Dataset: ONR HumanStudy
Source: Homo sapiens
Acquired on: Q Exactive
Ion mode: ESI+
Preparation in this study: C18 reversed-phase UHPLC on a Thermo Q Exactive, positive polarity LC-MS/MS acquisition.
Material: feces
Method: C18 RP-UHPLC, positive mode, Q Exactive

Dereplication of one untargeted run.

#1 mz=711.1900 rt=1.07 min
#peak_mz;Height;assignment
123.0456;436;
127.0390;999;C6H7O3+
135.0457;212;
139.0390;997;C7H7O3+
151.0403;108;C8H7O3+
163.0409;492;
165.0551;147;C9H9O3+
247.0641;280;C6H15O10+
259.0633;281;
271.0615;116;C15H11O5+
275.0579;202;
287.0577;260;
289.0734;184;
291.0864;378;C15H15O6+
301.0734;87;C16H13O6+
303.0932;74;C9H19O11+
363.9883;66;
409.0979;209;C15H21O13+
Call: Ion C35H35O16+, likely [M+H]+ of C35H34O16; structure open. Likely class: Flavonoids. Confidence 0.95.
Ranked candidates for C35H34O16 [M+H]+: Oc1cc(O)c2c(c1)OC(c1ccc(O)c(O)c1)C(OC1OCC(O)C(O)C1O)C2c1c(O)cc(O)c2c1OC(c1ccc(O)c(O)c1)C(O)C2 (in silico), p=16% | Oc1cc(O)c2c(c1)OC(c1ccc(O)c(O)c1)C(O)C2c1c(OC2OCC(O)C(O)C2O)cc(O)c2c1OC(c1ccc(O)c(O)c1)C(O)C2, p=6% | other, p=78%

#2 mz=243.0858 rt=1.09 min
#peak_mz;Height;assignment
102.0913;158;
123.0440;179;C7H7O2+
133.0283;86;C8H5O2+
137.0599;136;C8H9O2+
139.0392;118;C7H7O3+
140.0469;569;
155.0702;999;C8H11O3+
156.0735;103;
165.0546;188;C9H9O3+
179.0701;109;C10H11O3+
180.0421;100;
181.0495;659;C9H9O4+
193.0497;315;C10H9O4+
195.0654;125;C10H11O4+
197.0837;87;
207.0652;283;C11H11O4+
225.0758;179;C11H13O5+
243.0861;140;C11H15O6+ (precursor)
Call: Ion C11H15O6+, likely [M+H]+ of C11H14O6; structure open. Likely class: Organooxygen compounds. Confidence 0.98.
Ranked candidates for C11H14O6 [M+H]+: 2,3-dihydroxy-1-(4-hydroxy-3,5-dimethoxyphenyl)propan-1-one, COc1cc(C(=O)C(O)CO)cc(OC)c1O, p=48% | methyl 2-hydroxy-2-(4-hydroxy-3,5-dimethoxyphenyl)acetate, COC(=O)C(O)c1cc(OC)c(O)c(OC)c1, p=4% | other, p=48%

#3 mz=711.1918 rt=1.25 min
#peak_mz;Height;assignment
123.0440;542;C7H7O2+
127.0390;945;C6H7O3+
135.0457;167;
139.0390;999;C7H7O3+
151.0408;115;
163.0389;521;C9H7O3+
165.0565;113;
247.0603;374;C13H11O5+
259.0636;190;C7H15O10+
271.0589;258;C15H11O5+
275.0542;174;C14H11O6+
287.0544;241;C15H11O6+
289.0699;243;C15H13O6+
291.0859;422;C15H15O6+
292.0900;86;
301.0753;145;C9H17O11+
409.0918;203;C22H17O8+
427.1064;57;C15H23O14+
Call: Ion C35H35O16+, likely [M+H]+ of C35H34O16; structure open. Likely class: Flavonoids. Confidence 0.97.
Ranked candidates for C35H34O16 [M+H]+: Oc1cc(O)c2c(c1)OC(c1ccc(O)c(O)c1)C(OC1OCC(O)C(O)C1O)C2c1c(O)cc(O)c2c1OC(c1ccc(O)c(O)c1)C(O)C2 (in silico), p=16% | Oc1cc(O)c2c(c1)OC(c1ccc(O)c(O)c1)C(O)C2c1c(OC2OCC(O)C(O)C2O)cc(O)c2c1OC(c1ccc(O)c(O)c1)C(O)C2, p=6% | other, p=78%

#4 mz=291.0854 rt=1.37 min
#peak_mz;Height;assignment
95.0490;17;C6H7O+
119.0492;21;C8H7O+
123.0440;533;C7H7O2+
124.0473;49;
139.0390;999;C7H7O3+
140.0423;93;
147.0440;174;C9H7O2+
148.0473;20;
151.0390;25;C8H7O3+
161.0595;45;C10H9O2+
163.0388;14;C9H7O3+
165.0545;175;C9H9O3+
166.0580;24;
169.0493;19;C8H9O4+
179.0701;27;C10H11O3+
207.0651;83;C11H11O4+
273.0747;12;
291.0852;41;C15H15O6+ (precursor)
Call: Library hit: epicatechin; C15H14O6; [M+H]+; Oc1cc(O)c2c(c1)OC(c1ccc(O)c(O)c1)C(O)C2. Alternative with the same formula: 3`,4,4`,5,7-Pentahydroxyflavan (Oc1cc(O)c2c(c1)OC(c1ccc(O)c(O)c1)CC2O). Belongs to Phenylpropanoids and polyketides > Flavonoids.

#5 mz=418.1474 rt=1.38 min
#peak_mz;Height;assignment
83.0496;17;
116.0706;105;C5H10NO2+
118.0874;56;C5H12NO2+
123.0441;137;C7H7O2+
139.0391;104;C7H7O3+
147.0458;52;
151.0390;385;C8H7O3+
163.0407;38;
165.0547;62;C9H9O3+
181.0495;77;C9H9O4+
185.0975;17;
193.0518;55;
203.1088;19;
217.0887;17;
285.0793;38;
303.0536;51;
303.0852;999;C16H15O6+
304.0882;211;
Call: Ion C21H24NO8+, likely [M+H]+ of C21H23NO8; structure open. Likely class: Flavonoids. Confidence 0.98.
Ranked candidates for C21H23NO8 [M+H]+: O=C(O)C1CCCN1Cc1c(O)cc(O)c2c1OC(c1ccc(O)c(O)c1)C(O)C2 (in silico), p=17% | other, p=83%

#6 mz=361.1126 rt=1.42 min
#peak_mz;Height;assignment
81.0342;35;
85.0285;58;C4H5O2+
116.0717;19;
123.0441;97;C7H7O2+
127.0401;29;
133.0646;56;C9H9O+
137.0596;139;C8H9O2+
139.0398;24;
140.0484;32;
145.0511;32;
155.0701;73;C8H11O3+
165.0910;78;C10H13O2+
167.0700;143;C9H11O3+
181.0494;999;C9H9O4+
182.0528;70;
183.0656;153;C9H11O4+
183.1044;58;
325.0963;42;
Call: Ion C15H21O10+, likely [M+H]+ of C15H20O10; structure open. Confidence 0.98.
Ranked candidates for C15H20O10 [M+H]+: COc1cc(C(=O)OCC2OC(O)C(O)C(O)C2O)cc(OC)c1O, p=23% | syringoylglucose, COc1cc(C(=O)C(=O)C(O)C(O)C(O)C(O)CO)cc(OC)c1O, p=4% | COc1cc(C(=O)C2(O)OC(CO)C(O)C(O)C2O)cc(OC)c1O, p=3% | other, p=70%

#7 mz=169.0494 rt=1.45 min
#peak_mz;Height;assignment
68.9973;20;
81.0335;56;C5H5O+
98.0361;22;
109.0284;318;C6H5O2+
109.0647;46;
110.0315;25;
111.0075;43;C5H3O3+
111.0439;50;C6H7O2+
123.0804;17;
126.0311;202;
139.0390;15;
141.0546;999;C7H9O3+
142.0579;97;
151.0387;12;
151.0751;14;
154.0259;72;
155.0335;16;
169.0493;600;C8H9O4+ (precursor)
Call: Ion formula C8H9O4+; adduct and structure open. Confidence 1.00.

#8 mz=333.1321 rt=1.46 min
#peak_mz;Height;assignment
70.0659;65;
84.0816;48;
87.0447;16;
116.0713;32;
123.0449;39;
137.0598;899;C8H9O2+
138.0651;77;
139.0406;23;
145.0878;54;
149.0607;29;
167.0703;999;C9H11O3+
168.0735;107;
198.0907;56;
247.1106;19;
288.1019;39;
298.1816;61;
299.1532;17;
317.1185;48;
Call: Ion formula C18H21O6+; adduct and structure open. Confidence 1.00.

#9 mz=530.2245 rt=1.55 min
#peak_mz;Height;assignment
137.0598;980;C8H9O2+
138.0632;80;
145.0859;42;C7H13O3+
161.0592;17;
167.0702;999;C9H11O3+
168.0736;115;
179.0702;22;
197.0810;13;
271.0953;13;
283.0959;31;
303.1208;31;
315.1220;61;
316.1239;15;
333.1322;14;
447.3451;39;
Call: Ion C24H36NO12+, likely [M+NH4]+ of C24H32O12; structure open. Confidence 0.99.

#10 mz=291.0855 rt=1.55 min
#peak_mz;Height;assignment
70.0659;46;
99.0440;56;
121.1014;78;
123.0441;502;C7H7O2+
124.0489;48;
139.0390;999;C7H7O3+
140.0424;104;
144.0826;38;
147.0441;173;C9H7O2+
151.0408;39;
161.0600;60;C10H9O2+
165.0547;161;C9H9O3+
207.0683;81;
237.1156;38;
239.1275;55;
243.1497;42;
257.1049;39;
291.0847;72;C15H15O6+ (precursor)
Call: C15H14O6, [M+H]+: epicatechin or an isomer (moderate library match). Oc1cc(O)c2c(c1)OC(c1ccc(O)c(O)c1)C(O)C2 Ambiguous: 3`,4,4`,5,7-Pentahydroxyflavan (Oc1cc(O)c2c(c1)OC(c1ccc(O)c(O)c1)CC2O) fits too. Class: Phenylpropanoids and polyketides / Flavonoids.

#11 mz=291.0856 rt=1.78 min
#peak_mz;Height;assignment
95.0491;26;C6H7O+
99.0440;56;
123.0440;530;C7H7O2+
124.0474;46;
125.0964;24;
139.0390;999;C7H7O3+
140.0424;87;
147.0441;182;C9H7O2+
151.0388;34;C8H7O3+
161.0618;36;
165.0545;168;C9H9O3+
166.0588;22;
169.0516;20;
179.0727;28;
207.0652;89;C11H11O4+
237.1155;21;
257.1423;20;
291.0895;53;C15H15O6+ (precursor)
Call: epicatechin, C15H14O6, [M+H]+, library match (level 2). SMILES C1(O)Cc2c(O)cc(O)cc2OC1c1ccc(O)c(O)c1 Ambiguous: 3`,4,4`,5,7-Pentahydroxyflavan (Oc1cc(O)c2c(c1)OC(c1ccc(O)c(O)c1)CC2O) fits too. Compound class: Flavonoids.

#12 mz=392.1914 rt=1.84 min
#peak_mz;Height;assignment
57.0703;29;
70.0653;50;
71.0857;53;C5H11+
84.0809;27;
85.0292;30;
86.0972;20;
97.0292;19;
107.0491;55;C7H7O+
135.0819;34;
137.0614;16;
149.0232;344;C8H5O3+
150.0267;54;
163.0752;103;C10H11O2+
167.0342;41;C8H7O4+
167.0701;102;C9H11O3+
195.1016;999;C11H15O3+
196.1050;140;
320.1072;19;
Call: Ion C17H30NO9+, likely [M+NH4]+ of C17H26O9; structure open. Confidence 0.99.
Ranked candidates for C17H26O9 [M+NH4]+: CCC(O)c1cc(OC)c(OC2OC(CO)C(O)C(O)C2O)c(OC)c1, p=26% | other, p=74%

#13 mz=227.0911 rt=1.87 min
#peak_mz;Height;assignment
73.0286;400;C3H5O2+
95.0490;81;C6H7O+
99.0440;63;C5H7O2+
123.0440;121;C7H7O2+
123.0803;83;C8H11O+
140.0468;414;
149.0597;64;C9H9O2+
155.0702;930;C8H11O3+
156.0736;104;
163.9401;165;
167.0702;337;C9H11O3+
177.0545;92;C10H9O3+
181.0495;999;C9H9O4+
181.9506;97;
182.0528;128;
209.0808;352;C11H13O4+
210.0846;65;
227.0908;264;C11H15O5+ (precursor)
Call: Ion formula C11H15O5+; adduct and structure open. Likely class: Organooxygen compounds. Confidence 1.00.

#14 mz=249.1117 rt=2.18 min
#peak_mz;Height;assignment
95.0855;76;C7H11+
109.0648;41;C7H9O+
129.0699;73;C10H9+
131.0855;131;C10H11+
159.0803;236;C11H11O+
161.0958;83;C11H13O+
171.0802;49;C12H11O+
187.0754;190;C12H11O2+
189.0911;121;C12H13O2+
191.1073;44;C12H15O2+
203.9379;64;
204.0782;104;
208.9434;90;
215.1274;57;
221.1171;49;C13H17O3+
226.9539;125;
231.1017;77;C14H15O3+
249.1115;999;C14H17O4+ (precursor)
Call: Ion formula C14H17O4+; adduct and structure open. Confidence 1.00.

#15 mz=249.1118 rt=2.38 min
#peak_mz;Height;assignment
129.0700;70;C10H9+
131.0857;121;C10H11+
143.0857;34;C11H11+
145.0650;36;C10H9O+
157.0648;55;C11H9O+
159.0804;232;C11H11O+
160.0837;31;
161.0960;69;C11H13O+
171.0803;53;C12H11O+
187.0755;193;C12H11O2+
188.0791;34;
189.0912;104;C12H13O2+
199.0754;29;C13H11O2+
204.0782;102;
216.0783;30;
221.1170;37;C13H17O3+
231.1013;72;C14H15O3+
249.1117;999;C14H17O4+ (precursor)
Call: Ion formula C14H17O4+; adduct and structure open. Confidence 1.00.

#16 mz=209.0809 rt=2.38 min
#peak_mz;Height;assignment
84.9597;135;
91.0542;161;C7H7+
93.0335;231;C6H5O+
93.0699;212;C7H9+
95.0491;130;C6H7O+
95.0855;148;C7H11+
106.0413;441;
121.0648;642;C8H9O+
123.0806;153;C8H11O+
125.0598;343;C7H9O2+
149.0598;999;C9H9O2+
151.1118;142;
153.0911;219;C9H13O2+
177.0547;481;C10H9O3+
179.0703;142;C10H11O3+
181.0861;202;C10H13O3+
193.1224;128;
209.0810;185;C11H13O4+ (precursor)
Call: Ion formula C11H13O4+; adduct and structure open. Confidence 1.00.

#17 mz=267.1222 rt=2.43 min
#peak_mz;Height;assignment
99.0440;145;C5H7O2+
129.0700;48;C10H9+
131.0856;88;C10H11+
157.0647;35;
159.0804;182;C11H11O+
161.0961;51;C11H13O+
171.0803;35;
173.0961;28;
187.0754;166;C12H11O2+
188.0790;29;
189.0911;78;C12H13O2+
204.0782;74;
219.1014;52;C13H15O3+
221.1172;32;
231.1013;57;C14H15O3+
231.1370;31;
249.1117;999;C14H17O4+
250.1151;206;
Call: Ion formula C14H19O5+; adduct and structure open. Confidence 1.00.

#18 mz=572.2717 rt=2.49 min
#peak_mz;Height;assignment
121.0648;89;C8H9O+
137.0599;188;C8H9O2+
139.0754;74;C8H11O2+
151.0758;57;C9H11O2+
161.0617;57;
163.0752;152;C10H11O2+
167.0703;732;C9H11O3+
168.0736;58;
177.0910;999;C11H13O2+
178.0946;130;
179.0727;45;
181.0498;130;C9H9O4+
193.0861;880;C11H13O3+
194.0893;103;
195.1024;69;C11H15O3+
211.0965;274;C11H15O4+
221.1171;317;C13H17O3+
375.1810;50;C21H27O6+
Call: Ion C27H42NO12+, likely [M+NH4]+ of C27H38O12; structure open. Confidence 0.97.

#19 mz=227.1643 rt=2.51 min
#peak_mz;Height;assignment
71.0493;178;C4H7O+
93.0698;88;C7H9+
99.0440;145;C5H7O2+
99.0803;124;C6H11O+
107.0854;102;C8H11+
109.1012;999;C8H13+
110.1045;104;
121.1012;88;C9H13+
123.0804;338;C8H11O+
125.0961;287;C8H13O+
127.1117;409;C8H15O+
133.1012;146;C10H13+
149.1325;131;C11H17+
151.1117;355;C10H15O+
167.1429;81;C11H19O+
173.1324;119;C13H17+
191.1430;147;C13H19O+
209.1536;295;C13H21O2+
Call: Ion formula C13H23O3+; adduct and structure open. Confidence 1.00.

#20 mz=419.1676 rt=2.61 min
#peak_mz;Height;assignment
107.0491;131;C7H7O+
145.0648;95;C10H9O+
159.0803;95;
167.0702;735;C9H11O3+
168.0736;87;
173.0597;309;C11H9O2+
187.0753;88;C12H11O2+
190.0626;70;
205.0859;401;C12H13O3+
217.0858;363;C13H13O3+
247.0962;173;C14H15O4+
315.0852;484;C17H15O6+
316.0892;119;
330.1090;999;
331.1129;267;
343.1174;85;C19H19O6+
351.1223;93;C21H19O5+
383.1489;155;
Call: Tentative: syringaresinol (C22H26O8, [M+H]+), COc1cc(C2OCC3C(c4cc(OC)c(O)c(OC)c4)OCC23)cc(OC)c1O, or a close isomer. Class: Lignans, neolignans and related compounds > Furanoid lignans.

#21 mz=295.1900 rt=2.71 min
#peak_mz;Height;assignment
93.0698;292;C7H9+
95.0854;466;C7H11+
99.0440;259;C5H7O2+
107.0491;605;C7H7O+
107.0855;280;C8H11+
109.0648;301;C7H9O+
123.0805;254;C8H11O+
125.0599;326;C7H9O2+
131.0492;230;C9H7O+
133.0649;999;C9H9O+
135.0805;452;C9H11O+
153.0910;321;C9H13O2+
159.1170;245;C12H15+
191.1067;235;C12H15O2+
211.0754;920;
225.0909;476;
237.0911;328;
279.1364;629;
Call: Ion C17H27O4+, likely [M+H]+ of C17H26O4; structure open. Confidence 0.93.

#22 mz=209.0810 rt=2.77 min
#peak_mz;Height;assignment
73.0650;506;C4H9O+
84.9597;221;
91.0541;193;C7H7+
93.0334;246;C6H5O+
93.0699;222;C7H9+
95.0854;182;C7H11+
99.0440;363;C5H7O2+
101.0597;560;C5H9O2+
106.0413;514;
109.0648;242;C7H9O+
121.0648;672;C8H9O+
125.0598;201;C7H9O2+
149.0597;999;C9H9O2+
153.0910;301;C9H13O2+
163.1117;208;
177.0546;427;C10H9O3+
181.0860;184;C10H13O3+
191.1067;298;
Call: Ion formula C11H13O4+; adduct and structure open. Confidence 1.00.

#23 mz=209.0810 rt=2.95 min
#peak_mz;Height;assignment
55.0183;752;C3H3O+
84.9597;186;
91.0542;163;C7H7+
93.0698;239;C7H9+
99.0440;194;
103.0542;221;C8H7+
106.0413;288;
121.0648;611;C8H9O+
131.0493;170;C9H7O+
145.0285;324;C9H5O2+
149.0598;990;C9H9O2+
153.0547;149;C8H9O3+
153.0910;261;
177.0546;999;C10H9O3+
178.0581;143;
181.0860;222;
191.0704;465;C11H11O3+
209.0809;673;C11H13O4+ (precursor)
Call: Tentative: Sinapaldehyde (C11H12O4, [M+H]+), COc1cc(C=CC=O)cc(OC)c1O, or a close isomer. Class: Benzenoids / Phenols.

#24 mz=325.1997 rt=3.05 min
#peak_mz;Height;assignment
59.0495;592;C3H7O+
71.0493;343;C4H7O+
81.0699;338;C6H9+
85.0647;324;C5H9O+
93.0696;342;C7H9+
97.0645;320;C6H9O+
99.0439;999;C5H7O2+
107.0854;500;C8H11+
109.0648;515;C7H9O+
123.0805;586;C8H11O+
125.0963;547;C8H13O+
133.1012;342;C10H13+
135.0806;356;C9H11O+
181.0496;353;C9H9O4+
205.1229;354;C13H17O2+
209.1155;352;C12H17O3+
307.1944;352;
325.2034;846;C18H29O5+ (precursor)
Call: Ion formula C18H29O5+; adduct and structure open. Another ion of the same compound would help confirm this. Confidence 0.96.

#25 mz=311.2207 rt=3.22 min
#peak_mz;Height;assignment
71.0493;664;C4H7O+
93.0707;527;C7H9+
95.0854;519;C7H11+
99.0439;816;C5H7O2+
99.0804;542;C6H11O+
107.0854;882;C8H11+
123.0803;920;C8H11O+
125.0961;958;C8H13O+
127.0753;551;C7H11O2+
127.1116;866;C8H15O+
137.0599;999;C8H9O2+
151.0392;728;C8H7O3+
155.1087;642;
156.0115;781;
156.0766;874;
165.1271;525;C11H17O+
189.1301;676;
225.1118;735;C12H17O4+
Call: Ion formula C18H31O4+; adduct and structure open. Confidence 1.00.

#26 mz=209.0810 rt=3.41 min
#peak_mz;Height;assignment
55.0182;98;C3H3O+
75.0442;83;C3H7O2+
84.9597;315;
91.0541;175;C7H7+
93.0334;255;C6H5O+
93.0698;185;C7H9+
95.0490;97;C6H7O+
103.0542;100;C8H7+
106.0413;465;
121.0648;661;C8H9O+
125.0598;244;C7H9O2+
143.9969;122;
149.0597;999;C9H9O2+
150.0629;115;
153.0910;223;C9H13O2+
177.0546;361;C10H9O3+
181.0858;169;C10H13O3+
209.0814;142;C11H13O4+ (precursor)
Call: Ion formula C11H13O4+; adduct and structure open. Confidence 1.00.

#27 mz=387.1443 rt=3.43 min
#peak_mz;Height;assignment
83.0856;314;C6H11+
99.0441;187;C5H7O2+
107.0857;215;C8H11+
111.0817;209;C7H11O+
125.0961;221;C8H13O+
131.0493;184;C9H7O+
137.0599;772;C8H9O2+
151.0392;262;C8H7O3+
167.0702;999;C9H11O3+
175.0754;193;C11H11O2+
175.0971;164;C8H15O4+
181.0496;301;C9H9O4+
191.0702;473;C11H11O3+
305.0799;282;C19H13O4+
307.0963;179;C19H15O4+
319.0951;220;C20H15O4+
337.1068;406;C20H17O5+
339.1285;176;
Call: Ion formula C21H23O7+; adduct and structure open. Confidence 1.00.

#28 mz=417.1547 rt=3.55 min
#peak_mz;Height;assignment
71.0494;113;C4H7O+
99.0440;330;C5H7O2+
107.0491;62;C7H7O+
131.0493;75;C9H7O+
145.0649;51;C10H9O+
149.0601;51;C9H9O2+
163.0755;60;C10H11O2+
167.0703;999;C9H11O3+
168.0737;111;
173.0599;238;C11H9O2+
181.0497;640;C9H9O4+
182.0532;69;
191.0704;370;C11H11O3+
205.0860;101;C12H13O3+
233.0804;97;C13H13O4+
235.0960;57;C13H15O4+
330.1092;70;
387.1437;85;C21H23O7+
Call: Ion formula C22H25O8+; adduct and structure open. Confidence 0.96.

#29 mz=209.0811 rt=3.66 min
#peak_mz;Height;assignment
55.0183;92;C3H3O+
84.9597;350;
91.0542;155;C7H7+
93.0335;236;C6H5O+
93.0698;159;C7H9+
95.0490;100;C6H7O+
99.0440;89;C5H7O2+
103.0541;97;C8H7+
106.0413;490;
121.0648;645;C8H9O+
125.0598;161;C7H9O2+
143.9969;140;
149.0598;999;C9H9O2+
150.0633;117;
153.0910;226;C9H13O2+
177.0547;422;C10H9O3+
181.0862;166;C10H13O3+
209.0811;149;C11H13O4+ (precursor)
Call: Ion formula C11H13O4+; adduct and structure open. Confidence 1.00.
